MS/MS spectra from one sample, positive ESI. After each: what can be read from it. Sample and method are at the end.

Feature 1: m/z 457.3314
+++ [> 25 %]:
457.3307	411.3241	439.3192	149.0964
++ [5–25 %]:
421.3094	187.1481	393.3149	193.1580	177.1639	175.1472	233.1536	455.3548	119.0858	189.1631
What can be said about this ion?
Composition C29H45O4+; not identified further. Observed at 429 s.
Peak formulas, by exact mass: m/z 119.0858 C9H11+; m/z 149.0964 C10H13O+; m/z 175.1472 C13H19+; m/z 177.1639 C13H21+; m/z 187.1481 C14H19+; m/z 189.1631 C14H21+; m/z 193.1580 C13H21O+; m/z 233.1536 C15H21O2+; m/z 393.3149 C28H41O+ (CH2O2 + H2O lost); m/z 411.3241 C28H43O2+ (CH2O2 lost); m/z 421.3094 C29H41O2+ (2 H2O lost); m/z 439.3192 C29H43O3+ (H2O lost); m/z 457.3307 C29H45O4+ precursor

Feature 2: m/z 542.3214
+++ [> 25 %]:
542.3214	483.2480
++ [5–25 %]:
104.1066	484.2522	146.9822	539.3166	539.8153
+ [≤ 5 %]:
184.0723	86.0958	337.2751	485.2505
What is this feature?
Likely formula C26H50NO7P ([M+Na]+, ion C26H50NNaO7P+). Observed at 433 s.
Peak formulas, by exact mass: m/z 86.0958 C5H12N+; m/z 104.1066 C5H14NO+; m/z 146.9822 C2H5NaO4P+; m/z 483.2480 C23H41NaO7P+ (C3H9N lost); m/z 542.3214 C26H50NNaO7P+ precursor

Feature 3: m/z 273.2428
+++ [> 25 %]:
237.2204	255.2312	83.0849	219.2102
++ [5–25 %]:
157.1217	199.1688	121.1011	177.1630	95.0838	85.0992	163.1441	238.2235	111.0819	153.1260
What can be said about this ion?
Composition C16H33O3+; not identified further. Observed at 435 s.
Structure candidates for C16H32O3 [M+H]+, most likely first: 3-Hydroxyhexadecanoic acid, CCCCCCCCCCCCCC(O)CC(=O)O, p=0.14; something else, p=0.86
Peak formulas, by exact mass: m/z 83.0849 C6H11+; m/z 121.1011 C9H13+; m/z 157.1217 C9H17O2+; m/z 177.1630 C13H21+ (C3H12O3 lost); m/z 199.1688 C12H23O2+ (C4H10O lost); m/z 219.2102 C16H27+ (3 H2O lost); m/z 237.2204 C16H29O+ (2 H2O lost); m/z 255.2312 C16H31O2+ (H2O lost)

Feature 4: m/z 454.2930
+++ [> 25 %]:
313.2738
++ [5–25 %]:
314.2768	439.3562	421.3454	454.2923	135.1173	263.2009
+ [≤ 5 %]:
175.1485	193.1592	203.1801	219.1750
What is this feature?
[M+H]+ of LPE 16:0, C21H44NO7P (rule-based lipid annotation). Observed at 436 s.
Peak formulas, by exact mass: m/z 135.1173 C10H15+; m/z 175.1485 C13H19+; m/z 193.1592 C13H21O+; m/z 203.1801 C15H23+; m/z 219.1750 C15H23O+; m/z 313.2738 C19H37O3+; m/z 454.2923 C21H45NO7P+ precursor

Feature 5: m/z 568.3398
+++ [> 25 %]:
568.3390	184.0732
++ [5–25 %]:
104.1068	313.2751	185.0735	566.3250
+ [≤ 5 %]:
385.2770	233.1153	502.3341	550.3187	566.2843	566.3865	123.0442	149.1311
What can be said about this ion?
lysophosphatidylcholine; LPC 22:6; C30H50NO7P; [M+H]+. Double-bond position and branching are not determined. Observed at 437 s.
Peak formulas, by exact mass: m/z 104.1068 C5H14NO+; m/z 123.0442 C7H7O2+; m/z 184.0732 C5H15NO4P+; m/z 313.2751 C22H35N+•; m/z 568.3390 C30H51NO7P+ precursor

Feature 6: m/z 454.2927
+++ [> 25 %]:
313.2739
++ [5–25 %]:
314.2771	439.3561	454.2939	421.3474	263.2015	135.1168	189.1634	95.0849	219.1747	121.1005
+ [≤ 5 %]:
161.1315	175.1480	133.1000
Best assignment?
lysophosphatidylethanolamine; LPE 16:0; C21H44NO7P; [M+H]+. Observed at 437 s.
Peak formulas, by exact mass: m/z 95.0849 C7H11+; m/z 121.1005 C9H13+; m/z 135.1168 C10H15+; m/z 161.1315 C12H17+; m/z 175.1480 C13H19+; m/z 189.1634 C14H21+; m/z 219.1747 C15H23O+; m/z 313.2739 C19H37O3+; m/z 454.2939 C21H45NO7P+ precursor

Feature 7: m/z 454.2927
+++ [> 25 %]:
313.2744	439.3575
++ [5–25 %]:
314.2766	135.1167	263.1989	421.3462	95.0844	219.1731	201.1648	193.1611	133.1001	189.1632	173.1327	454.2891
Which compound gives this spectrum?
Fragments are those of a lysophosphatidylethanolamine. Mass fits LPE 16:0, C21H44NO7P, as [M+H]+. Observed at 439 s.
Peak formulas, by exact mass: m/z 135.1167 C10H15+; m/z 173.1327 C13H17+; m/z 189.1632 C14H21+; m/z 313.2744 C19H37O3+; m/z 454.2891 C21H45NO7P+ precursor

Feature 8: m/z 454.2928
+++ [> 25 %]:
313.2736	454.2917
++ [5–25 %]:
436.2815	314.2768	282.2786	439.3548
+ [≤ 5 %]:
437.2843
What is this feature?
[M+H]+ of LPE 16:0, C21H44NO7P (rule-based lipid annotation). The spectrum gives chain length, not branching or attachment site. Observed at 444 s.
Peak formulas, by exact mass: m/z 282.2786 C18H36NO+; m/z 313.2736 C19H37O3+; m/z 436.2815 C21H43NO6P+ (H2O lost); m/z 454.2917 C21H45NO7P+ precursor

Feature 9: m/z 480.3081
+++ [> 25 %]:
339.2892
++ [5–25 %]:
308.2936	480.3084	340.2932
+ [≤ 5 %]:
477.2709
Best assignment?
LPE 18:1, C23H46NO7P, [M+H]+; lysophosphatidylethanolamine by its class-specific fragments. Observed at 450 s.
Peak formulas, by exact mass: m/z 308.2936 C20H38NO+; m/z 339.2892 C21H39O3+; m/z 480.3084 C23H47NO7P+ precursor

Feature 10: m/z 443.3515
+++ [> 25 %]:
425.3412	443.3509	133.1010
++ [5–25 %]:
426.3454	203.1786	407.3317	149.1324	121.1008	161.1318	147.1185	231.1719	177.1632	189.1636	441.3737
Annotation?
Composition C29H47O3+; not identified further. Observed at 451 s.
Peak formulas, by exact mass: m/z 121.1008 C9H13+; m/z 133.1010 C10H13+; m/z 149.1324 C11H17+; m/z 161.1318 C12H17+; m/z 177.1632 C13H21+; m/z 189.1636 C14H21+; m/z 203.1786 C15H23+; m/z 407.3317 C29H43O+ (2 H2O lost); m/z 425.3412 C29H45O2+ (H2O lost); m/z 443.3509 C29H47O3+ precursor

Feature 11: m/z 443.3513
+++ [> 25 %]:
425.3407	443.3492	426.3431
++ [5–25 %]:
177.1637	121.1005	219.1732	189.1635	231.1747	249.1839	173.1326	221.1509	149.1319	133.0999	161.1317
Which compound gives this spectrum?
Composition C29H47O3+; not identified further. Observed at 452 s.
Peak formulas, by exact mass: m/z 121.1005 C9H13+; m/z 149.1319 C11H17+; m/z 161.1317 C12H17+; m/z 173.1326 C13H17+; m/z 177.1637 C13H21+; m/z 189.1635 C14H21+; m/z 231.1747 C16H23O+; m/z 249.1839 C16H25O2+; m/z 425.3407 C29H45O2+ (H2O lost)

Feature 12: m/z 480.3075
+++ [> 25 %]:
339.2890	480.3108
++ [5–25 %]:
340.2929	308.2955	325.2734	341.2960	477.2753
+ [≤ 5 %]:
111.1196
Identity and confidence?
Level 3: LPE 18:1 | C23H46NO7P | [M+H]+. Observed at 452 s.
Peak formulas, by exact mass: m/z 308.2955 C20H38NO+; m/z 325.2734 C20H37O3+; m/z 339.2890 C21H39O3+; m/z 480.3108 C23H47NO7P+ precursor

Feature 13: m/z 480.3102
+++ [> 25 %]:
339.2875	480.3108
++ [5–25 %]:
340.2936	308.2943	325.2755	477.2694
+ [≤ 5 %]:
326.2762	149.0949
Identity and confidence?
Lipid: LPE 18:1 (C23H46NO7P, [M+H]+). The chain is known only by its carbons and double bonds. Observed at 453 s.
Peak formulas, by exact mass: m/z 308.2943 C20H38NO+; m/z 480.3108 C23H47NO7P+ precursor

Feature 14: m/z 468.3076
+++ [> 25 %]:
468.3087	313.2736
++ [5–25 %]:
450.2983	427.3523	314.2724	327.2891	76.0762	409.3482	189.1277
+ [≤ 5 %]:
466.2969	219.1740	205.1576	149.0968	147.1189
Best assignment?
Composition C22H47NO7P+; not identified further. Observed at 454 s.
Peak formulas, by exact mass: m/z 76.0762 C3H10NO+; m/z 149.0968 C10H13O+; m/z 189.1277 C13H17O+; m/z 219.1740 C15H23O+; m/z 313.2736 C19H37O3+; m/z 327.2891 C20H39O3+; m/z 450.2983 C22H45NO6P+ (H2O lost); m/z 468.3087 C22H47NO7P+ precursor

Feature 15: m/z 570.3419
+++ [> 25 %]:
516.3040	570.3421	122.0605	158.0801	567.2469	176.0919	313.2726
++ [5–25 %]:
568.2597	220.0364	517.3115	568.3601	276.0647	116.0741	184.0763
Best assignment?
No annotation. Observed at 456 s.

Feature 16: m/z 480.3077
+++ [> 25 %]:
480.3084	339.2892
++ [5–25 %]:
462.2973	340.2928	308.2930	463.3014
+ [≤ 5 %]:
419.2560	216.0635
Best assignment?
Level 3: LPE 18:1 | C23H46NO7P | [M+H]+. Observed at 458 s.
Peak formulas, by exact mass: m/z 216.0635 C5H15NO6P+; m/z 339.2892 C21H39O3+; m/z 419.2560 C21H40O6P+ (C2H7NO lost); m/z 462.2973 C23H45NO6P+ (H2O lost); m/z 480.3084 C23H47NO7P+ precursor

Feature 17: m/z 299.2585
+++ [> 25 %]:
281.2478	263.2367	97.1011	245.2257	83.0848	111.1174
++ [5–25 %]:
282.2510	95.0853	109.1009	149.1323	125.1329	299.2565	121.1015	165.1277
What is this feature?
Composition C18H35O3+; not identified further. Observed at 459 s.
Peak formulas, by exact mass: m/z 83.0848 C6H11+; m/z 95.0853 C7H11+; m/z 97.1011 C7H13+; m/z 109.1009 C8H13+; m/z 111.1174 C8H15+; m/z 121.1015 C9H13+; m/z 125.1329 C9H17+; m/z 149.1323 C11H17+; m/z 245.2257 C18H29+ (3 H2O lost); m/z 263.2367 C18H31O+ (2 H2O lost); m/z 281.2478 C18H33O2+ (H2O lost); m/z 299.2565 C18H35O3+ precursor

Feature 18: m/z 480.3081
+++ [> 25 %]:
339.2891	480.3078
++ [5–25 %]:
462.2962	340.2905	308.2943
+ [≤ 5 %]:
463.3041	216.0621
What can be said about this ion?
Fragments are those of a lysophosphatidylethanolamine. Mass fits LPE 18:1, C23H46NO7P, as [M+H]+. Observed at 459 s.
Peak formulas, by exact mass: m/z 216.0621 C5H15NO6P+; m/z 308.2943 C20H38NO+; m/z 339.2891 C21H39O3+; m/z 462.2962 C23H45NO6P+ (H2O lost); m/z 480.3078 C23H47NO7P+ precursor

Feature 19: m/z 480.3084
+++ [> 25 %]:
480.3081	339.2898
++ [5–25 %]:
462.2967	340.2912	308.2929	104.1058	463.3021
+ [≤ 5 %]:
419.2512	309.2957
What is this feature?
[M+H]+ of LPE 18:1, C23H46NO7P (rule-based lipid annotation). Observed at 462 s.
Peak formulas, by exact mass: m/z 339.2898 C21H39O3+; m/z 462.2967 C23H45NO6P+ (H2O lost); m/z 480.3081 C23H47NO7P+ precursor

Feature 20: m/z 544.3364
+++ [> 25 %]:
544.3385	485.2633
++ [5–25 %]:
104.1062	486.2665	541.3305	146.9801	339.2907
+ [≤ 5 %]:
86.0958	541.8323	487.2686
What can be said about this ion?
Likely formula C26H52NO7P ([M+Na]+, ion C26H52NNaO7P+). Observed at 465 s.
Peak formulas, by exact mass: m/z 86.0958 C5H12N+; m/z 104.1062 C5H14NO+; m/z 485.2633 C23H43NaO7P+ (C3H9N lost); m/z 544.3385 C26H52NNaO7P+ precursor

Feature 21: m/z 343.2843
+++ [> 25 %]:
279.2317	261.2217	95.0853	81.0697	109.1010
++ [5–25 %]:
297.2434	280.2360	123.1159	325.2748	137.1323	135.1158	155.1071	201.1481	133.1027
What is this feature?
Composition C20H39O4+; not identified further. Observed at 471 s.
Peak formulas, by exact mass: m/z 81.0697 C6H9+; m/z 95.0853 C7H11+; m/z 109.1010 C8H13+; m/z 123.1159 C9H15+; m/z 137.1323 C10H17+; m/z 155.1071 C9H15O2+; m/z 201.1481 C11H21O3+; m/z 261.2217 C18H29O+ (C2H10O3 lost); m/z 279.2317 C18H31O2+ (C2H8O2 lost); m/z 297.2434 C18H33O3+ (C2H6O lost)

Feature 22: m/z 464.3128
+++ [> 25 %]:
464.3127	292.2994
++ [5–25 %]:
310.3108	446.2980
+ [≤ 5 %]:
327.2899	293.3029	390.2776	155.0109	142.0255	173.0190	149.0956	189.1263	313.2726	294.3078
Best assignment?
Likely formula C23H46NO6P ([M+H]+, ion C23H47NO6P+). Observed at 476 s.
Structure candidates for C23H46NO6P [M+H]+, most likely first: CCCCCC=CCC=CCCCCCCCCNCCOP(=O)(O)OCC(O)CO (in silico), p=0.14; something else, p=0.86
Peak formulas, by exact mass: m/z 142.0255 C2H9NO4P+; m/z 149.0956 C10H13O+; m/z 155.0109 C3H8O5P+; m/z 292.2994 C20H38N+; m/z 310.3108 C20H40NO+; m/z 313.2726 C19H37O3+; m/z 327.2899 C20H39O3+; m/z 390.2776 C20H41NO4P+ (C3H6O2 lost); m/z 464.3127 C23H47NO6P+ precursor

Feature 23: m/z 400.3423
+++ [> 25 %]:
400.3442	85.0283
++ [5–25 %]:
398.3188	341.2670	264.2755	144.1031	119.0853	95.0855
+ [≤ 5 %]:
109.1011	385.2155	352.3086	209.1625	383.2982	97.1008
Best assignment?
Lipid: CAR 16:0 (C23H45NO4, [M+H]+). Branching and the place of the chain on the backbone are not determined. Observed at 477 s.
Peak formulas, by exact mass: m/z 85.0283 C4H5O2+; m/z 95.0855 C7H11+; m/z 97.1008 C7H13+; m/z 109.1011 C8H13+; m/z 119.0853 C9H11+; m/z 400.3442 C23H46NO4+ precursor

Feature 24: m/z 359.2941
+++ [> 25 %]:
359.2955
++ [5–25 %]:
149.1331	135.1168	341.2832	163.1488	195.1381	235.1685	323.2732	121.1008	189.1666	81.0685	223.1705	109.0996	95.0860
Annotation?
Composition C24H39O2+; not identified further. Observed at 483 s.
Peak formulas, by exact mass: m/z 95.0860 C7H11+; m/z 121.1008 C9H13+; m/z 135.1168 C10H15+; m/z 149.1331 C11H17+; m/z 163.1488 C12H19+; m/z 195.1381 C12H19O2+; m/z 235.1685 C15H23O2+; m/z 323.2732 C24H35+ (2 H2O lost); m/z 341.2832 C24H37O+ (H2O lost); m/z 359.2955 C24H39O2+ precursor

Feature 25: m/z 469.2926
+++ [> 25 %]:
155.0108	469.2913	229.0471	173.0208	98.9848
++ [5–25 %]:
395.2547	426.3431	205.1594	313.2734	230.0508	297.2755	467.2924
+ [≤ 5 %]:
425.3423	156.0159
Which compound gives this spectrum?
Lipid LPG O-16:1 (C22H45O8P, [M+H]+); chains and positions are not fixed. Observed at 485 s.
Peak formulas, by exact mass: m/z 98.9848 H4O4P+; m/z 155.0108 C3H8O5P+; m/z 173.0208 C3H10O6P+; m/z 205.1594 C14H21O+; m/z 229.0471 C6H14O7P+; m/z 313.2734 C19H37O3+; m/z 395.2547 C19H40O6P+ (C3H6O2 lost); m/z 469.2913 C22H46O8P+ precursor

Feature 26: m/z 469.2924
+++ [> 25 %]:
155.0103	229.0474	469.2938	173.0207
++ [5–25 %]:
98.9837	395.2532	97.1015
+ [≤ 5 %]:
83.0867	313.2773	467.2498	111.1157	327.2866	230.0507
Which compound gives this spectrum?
Lipid LPG O-16:1 (C22H45O8P, [M+H]+); chains and positions are not fixed. Observed at 486 s.
Peak formulas, by exact mass: m/z 97.1015 C7H13+; m/z 98.9837 H4O4P+; m/z 155.0103 C3H8O5P+; m/z 173.0207 C3H10O6P+; m/z 229.0474 C6H14O7P+; m/z 469.2938 C22H46O8P+ precursor

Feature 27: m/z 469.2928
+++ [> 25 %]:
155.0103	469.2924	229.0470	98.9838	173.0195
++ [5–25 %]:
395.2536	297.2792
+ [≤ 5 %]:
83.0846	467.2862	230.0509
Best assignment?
Lipid LPG O-16:1 (C22H45O8P, [M+H]+); chains and positions are not fixed. Observed at 488 s.
Peak formulas, by exact mass: m/z 83.0846 C6H11+; m/z 98.9838 H4O4P+; m/z 155.0103 C3H8O5P+; m/z 229.0470 C6H14O7P+; m/z 297.2792 C19H37O2+

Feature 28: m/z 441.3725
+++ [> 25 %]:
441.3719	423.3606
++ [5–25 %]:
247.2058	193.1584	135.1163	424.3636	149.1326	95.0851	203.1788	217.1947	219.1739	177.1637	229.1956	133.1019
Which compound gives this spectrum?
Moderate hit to Soyaspongenol C, CC1(C)C=CC2(C)CCC3(C)C(=CCC4C5(C)CCC(O)C(C)(CO)C5CCC43C)C2C1; C30H48O2 as [M+H]+. The formula is firmer than the structure. Observed at 490 s.
Peak formulas, by exact mass: m/z 95.0851 C7H11+; m/z 133.1019 C10H13+; m/z 135.1163 C10H15+; m/z 149.1326 C11H17+; m/z 177.1637 C13H21+; m/z 203.1788 C15H23+; m/z 217.1947 C16H25+; m/z 219.1739 C15H23O+; m/z 229.1956 C17H25+; m/z 247.2058 C17H27O+; m/z 423.3606 C30H47O+ (H2O lost); m/z 441.3719 C30H49O2+ precursor

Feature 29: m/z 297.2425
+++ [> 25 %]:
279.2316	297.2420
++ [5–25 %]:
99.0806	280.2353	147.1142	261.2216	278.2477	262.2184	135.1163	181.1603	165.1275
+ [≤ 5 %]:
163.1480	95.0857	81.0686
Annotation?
Likely formula C18H32O3 ([M+H]+, ion C18H33O3+). Observed at 492 s.
Peak formulas, by exact mass: m/z 95.0857 C7H11+; m/z 99.0806 C6H11O+; m/z 135.1163 C10H15+; m/z 163.1480 C12H19+; m/z 165.1275 C11H17O+; m/z 261.2216 C18H29O+ (2 H2O lost); m/z 279.2316 C18H31O2+ (H2O lost); m/z 297.2420 C18H33O3+ precursor

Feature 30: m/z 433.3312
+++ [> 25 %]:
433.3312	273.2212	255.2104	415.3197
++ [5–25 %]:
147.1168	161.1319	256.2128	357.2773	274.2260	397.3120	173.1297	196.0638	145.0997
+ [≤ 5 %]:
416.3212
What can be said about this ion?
Likely formula C27H44O4 ([M+H]+, ion C27H45O4+). Observed at 492 s.
Peak formulas, by exact mass: m/z 147.1168 C11H15+; m/z 161.1319 C12H17+; m/z 255.2104 C19H27+; m/z 273.2212 C19H29O+; m/z 357.2773 C24H37O2+ (C3H8O2 lost); m/z 415.3197 C27H43O3+ (H2O lost); m/z 433.3312 C27H45O4+ precursor

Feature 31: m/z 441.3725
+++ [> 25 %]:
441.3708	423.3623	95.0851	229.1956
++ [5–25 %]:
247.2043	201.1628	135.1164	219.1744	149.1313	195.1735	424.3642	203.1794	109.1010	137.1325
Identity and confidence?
Composition C30H49O2+; not identified further. Likely class: Prenol lipids. Observed at 499 s.
Peak formulas, by exact mass: m/z 95.0851 C7H11+; m/z 109.1010 C8H13+; m/z 135.1164 C10H15+; m/z 137.1325 C10H17+; m/z 195.1735 C13H23O+; m/z 201.1628 C15H21+; m/z 203.1794 C15H23+; m/z 219.1744 C15H23O+; m/z 229.1956 C17H25+; m/z 423.3623 C30H47O+ (H2O lost)

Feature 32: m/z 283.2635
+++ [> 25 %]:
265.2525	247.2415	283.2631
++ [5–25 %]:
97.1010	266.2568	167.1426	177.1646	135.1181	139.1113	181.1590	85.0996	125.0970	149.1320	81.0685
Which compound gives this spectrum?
Composition C18H35O2+; not identified further. Observed at 505 s.
Peak formulas, by exact mass: m/z 97.1010 C7H13+; m/z 125.0970 C8H13O+; m/z 139.1113 C9H15O+; m/z 149.1320 C11H17+; m/z 167.1426 C11H19O+; m/z 181.1590 C12H21O+; m/z 247.2415 C18H31+ (2 H2O lost); m/z 265.2525 C18H33O+ (H2O lost); m/z 283.2631 C18H35O2+ precursor

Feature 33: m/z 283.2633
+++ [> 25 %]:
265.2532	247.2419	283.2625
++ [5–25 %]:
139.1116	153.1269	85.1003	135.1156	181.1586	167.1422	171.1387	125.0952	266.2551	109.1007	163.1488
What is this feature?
Composition C18H35O2+; not identified further. Observed at 506 s.
Peak formulas, by exact mass: m/z 85.1003 C6H13+; m/z 109.1007 C8H13+; m/z 125.0952 C8H13O+; m/z 139.1116 C9H15O+; m/z 153.1269 C10H17O+; m/z 167.1422 C11H19O+; m/z 171.1387 C10H19O2+; m/z 181.1586 C12H21O+; m/z 247.2419 C18H31+ (2 H2O lost); m/z 265.2532 C18H33O+ (H2O lost); m/z 283.2625 C18H35O2+ precursor

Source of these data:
Organism or sample type: Mus musculus
Instrument: maXis
Antibiotics: none
Treatment: normal chow diet
Time: 4 months
Method: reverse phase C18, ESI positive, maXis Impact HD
Health: no IgA
Extract: ethanol-water (9:1)
Strain: FVB
Material: feces
Title: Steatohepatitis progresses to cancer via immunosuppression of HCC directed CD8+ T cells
